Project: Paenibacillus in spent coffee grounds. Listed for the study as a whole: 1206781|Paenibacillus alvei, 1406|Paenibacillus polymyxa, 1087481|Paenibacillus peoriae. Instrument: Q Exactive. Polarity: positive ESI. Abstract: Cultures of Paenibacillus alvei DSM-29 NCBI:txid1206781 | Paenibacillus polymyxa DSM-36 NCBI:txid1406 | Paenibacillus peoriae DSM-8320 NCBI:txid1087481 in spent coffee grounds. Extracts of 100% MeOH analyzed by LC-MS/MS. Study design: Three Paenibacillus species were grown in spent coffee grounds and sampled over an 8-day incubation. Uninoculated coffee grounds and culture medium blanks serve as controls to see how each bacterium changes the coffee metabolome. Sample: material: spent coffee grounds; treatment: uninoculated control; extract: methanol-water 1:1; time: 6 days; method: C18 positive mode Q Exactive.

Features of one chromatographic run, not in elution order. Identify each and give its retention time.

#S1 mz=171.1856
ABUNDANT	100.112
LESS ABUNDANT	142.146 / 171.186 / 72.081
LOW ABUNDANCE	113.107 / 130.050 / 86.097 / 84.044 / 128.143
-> Ion C10H23N2+, likely [M+H]+ of C10H22N2; structure open. It comes off at 10.6 min.
Assigned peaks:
- m/z 171.186 C10H23N2+ precursor
- m/z 113.107 C6H13N2+ (C4H10 lost)
- m/z 100.112 C6H14N+ (C4H9N lost)
- m/z 86.097 C5H12N+ (C5H11N lost)
- m/z 72.081 C4H10N+ (C6H13N lost)
Candidates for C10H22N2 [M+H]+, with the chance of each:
- 0.17 N,N,N',N'-tetraethylethene-1,2-diamine, CCN(C=CN(CC)CC)CC
- 0.83 none of these

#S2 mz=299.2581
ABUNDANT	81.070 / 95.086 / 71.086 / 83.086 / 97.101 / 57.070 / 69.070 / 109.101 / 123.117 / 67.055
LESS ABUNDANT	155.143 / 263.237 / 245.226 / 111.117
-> Ion C18H35O3+, likely [M+H]+ of C18H34O3; structure open. It comes off at 10.8 min.
Assigned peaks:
- m/z 263.237 C18H31O+ (2 H2O lost)
- m/z 245.226 C18H29+ (3 H2O lost)
- m/z 155.143 C10H19O+ (C8H16O2 lost)
- m/z 123.117 C9H15+ (C9H20O3 lost)
- m/z 111.117 C8H15+ (C10H20O3 lost)
- m/z 109.101 C8H13+ (C10H22O3 lost)
- m/z 97.101 C7H13+
- m/z 95.086 C7H11+
- m/z 83.086 C6H11+
- m/z 81.070 C6H9+
- m/z 71.086 C5H11+
- m/z 69.070 C5H9+
- m/z 67.055 C5H7+
- m/z 57.070 C4H9+
Candidates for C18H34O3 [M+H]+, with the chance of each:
- 0.46 9-Oxooctadecanoic acid, CCCCCCCCCC(=O)CCCCCCCC(=O)O
- 0.05 10-Oxooctadecanoic acid, CCCCCCCCC(=O)CCCCCCCCC(=O)O
- 0.04 FA 18:1+1O, CCCCCCCCC1OC1CCCCCCCC(=O)O
- 0.45 none of these

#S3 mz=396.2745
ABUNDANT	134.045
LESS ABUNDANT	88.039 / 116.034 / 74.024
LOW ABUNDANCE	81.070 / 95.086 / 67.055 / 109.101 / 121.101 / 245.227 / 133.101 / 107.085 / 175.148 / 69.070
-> Ion C22H38NO5+, likely [M+H]+ of C22H37NO5; structure open. It comes off at 11.3 min.
Assigned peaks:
- m/z 134.045 C4H8NO4+
- m/z 116.034 C4H6NO3+
- m/z 109.101 C8H13+
- m/z 95.086 C7H11+
- m/z 88.039 C3H6NO2+
- m/z 81.070 C6H9+
- m/z 74.024 C2H4NO2+
- m/z 67.055 C5H7+

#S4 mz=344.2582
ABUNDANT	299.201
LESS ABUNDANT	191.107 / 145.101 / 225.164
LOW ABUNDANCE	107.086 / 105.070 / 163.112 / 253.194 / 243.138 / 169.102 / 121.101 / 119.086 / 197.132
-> Composition C22H34NO2+; not identified further. It comes off at 11.3 min.
Assigned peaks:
- m/z 299.201 C20H27O2+ (C2H7N lost)
- m/z 253.194 C19H25+ (C3H9NO2 lost)
- m/z 243.138 C16H19O2+ (C6H15N lost)
- m/z 225.164 C17H21+ (C5H13NO2 lost)
- m/z 191.107 C12H15O2+ (C10H19N lost)
- m/z 163.112 C11H15O+ (C11H19NO lost)
- m/z 145.101 C11H13+ (C11H21NO2 lost)
- m/z 107.086 C8H11+
- m/z 105.070 C8H9+

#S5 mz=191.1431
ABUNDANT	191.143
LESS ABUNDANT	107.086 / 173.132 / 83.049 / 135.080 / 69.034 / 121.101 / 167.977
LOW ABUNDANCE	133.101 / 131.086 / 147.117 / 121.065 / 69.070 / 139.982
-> Ion C13H19O+, likely [M+H]+ of C13H18O; structure open. Likely class: Organooxygen compounds. It comes off at 10.0 min.
Assigned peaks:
- m/z 191.143 C13H19O+ precursor
- m/z 173.132 C13H17+ (H2O lost)
- m/z 147.117 C11H15+ (C2H4O lost)
- m/z 135.080 C9H11O+ (C4H8 lost)
- m/z 133.101 C10H13+ (C3H6O lost)
- m/z 131.086 C10H11+ (C3H8O lost)
- m/z 121.101 C9H13+ (C4H6O lost)
- m/z 121.065 C8H9O+ (C5H10 lost)
- m/z 107.086 C8H11+ (C5H8O lost)
- m/z 83.049 C5H7O+ (C8H12 lost)
- m/z 69.070 C5H9+ (C8H10O lost)
- m/z 69.034 C4H5O+ (C9H14 lost)
Candidates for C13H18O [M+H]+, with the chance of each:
- 0.28 4-[(E)-but-2-enylidene]-3,5,5-trimethylcyclohex-2-en-1-one, CC=CC=C1C(C)=CC(=O)CC1(C)C
- 0.26 Damascenone, CC=CC(=O)C1=C(C)C=CCC1(C)C
- 0.04 1,5,9-trimethylbicyclo[4.3.1]deca-4,8-dien-3-one, CC1=CC(=O)CC2(C)CC1CC=C2C
- 0.04 4,8,8a-trimethyl-1,4a,5,6-tetrahydronaphthalen-2-one, CC1=CC(=O)CC2(C)C(C)=CCCC12
- 0.03 5,5,7-trimethyl-3,4,4a,6-tetrahydronaphthalen-2-one, CC1=CC2=CC(=O)CCC2C(C)(C)C1
- 0.35 none of these

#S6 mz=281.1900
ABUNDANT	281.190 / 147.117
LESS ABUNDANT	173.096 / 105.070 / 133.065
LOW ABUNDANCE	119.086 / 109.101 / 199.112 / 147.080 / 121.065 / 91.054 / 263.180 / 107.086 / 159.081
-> Composition C20H25O+; not identified further. It comes off at 11.2 min.
Assigned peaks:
- m/z 281.190 C20H25O+ precursor
- m/z 263.180 C20H23+ (H2O lost)
- m/z 199.112 C14H15O+ (C6H10 lost)
- m/z 173.096 C12H13O+ (C8H12 lost)
- m/z 159.081 C11H11O+ (C9H14 lost)
- m/z 147.117 C11H15+ (C9H10O lost)
- m/z 147.080 C10H11O+ (C10H14 lost)
- m/z 133.065 C9H9O+ (C11H16 lost)
- m/z 121.065 C8H9O+ (C12H16 lost)
- m/z 119.086 C9H11+ (C11H14O lost)
- m/z 109.101 C8H13+ (C12H12O lost)
- m/z 107.086 C8H11+ (C12H14O lost)
- m/z 105.070 C8H9+ (C12H16O lost)
- m/z 91.054 C7H7+ (C13H18O lost)

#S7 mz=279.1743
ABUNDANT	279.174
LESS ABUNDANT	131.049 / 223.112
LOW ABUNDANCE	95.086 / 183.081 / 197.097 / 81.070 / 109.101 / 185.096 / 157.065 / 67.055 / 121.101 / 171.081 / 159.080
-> Composition C20H23O+; not identified further. It comes off at 11.1 min.
Assigned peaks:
- m/z 279.174 C20H23O+ precursor
- m/z 223.112 C16H15O+ (C4H8 lost)
- m/z 197.097 C14H13O+ (C6H10 lost)
- m/z 185.096 C13H13O+ (C7H10 lost)
- m/z 183.081 C13H11O+ (C7H12 lost)
- m/z 171.081 C12H11O+ (C8H12 lost)
- m/z 159.080 C11H11O+ (C9H12 lost)
- m/z 157.065 C11H9O+ (C9H14 lost)
- m/z 131.049 C9H7O+ (C11H16 lost)
- m/z 121.101 C9H13+ (C11H10O lost)
- m/z 109.101 C8H13+ (C12H10O lost)
- m/z 95.086 C7H11+ (C13H12O lost)
- m/z 81.070 C6H9+ (C14H14O lost)
- m/z 67.055 C5H7+

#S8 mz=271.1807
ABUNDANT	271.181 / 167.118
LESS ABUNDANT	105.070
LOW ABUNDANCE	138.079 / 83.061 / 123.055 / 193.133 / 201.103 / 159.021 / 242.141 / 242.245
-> Ion C17H23N2O+, likely [M+H]+ of C17H22N2O; structure open. It comes off at 10.2 min.
Assigned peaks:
- m/z 271.181 C17H23N2O+ precursor
- m/z 167.118 C9H15N2O+ (C8H8 lost)
- m/z 105.070 C8H9+ (C9H14N2O lost)
- m/z 83.061 C4H7N2+ (C13H16O lost)
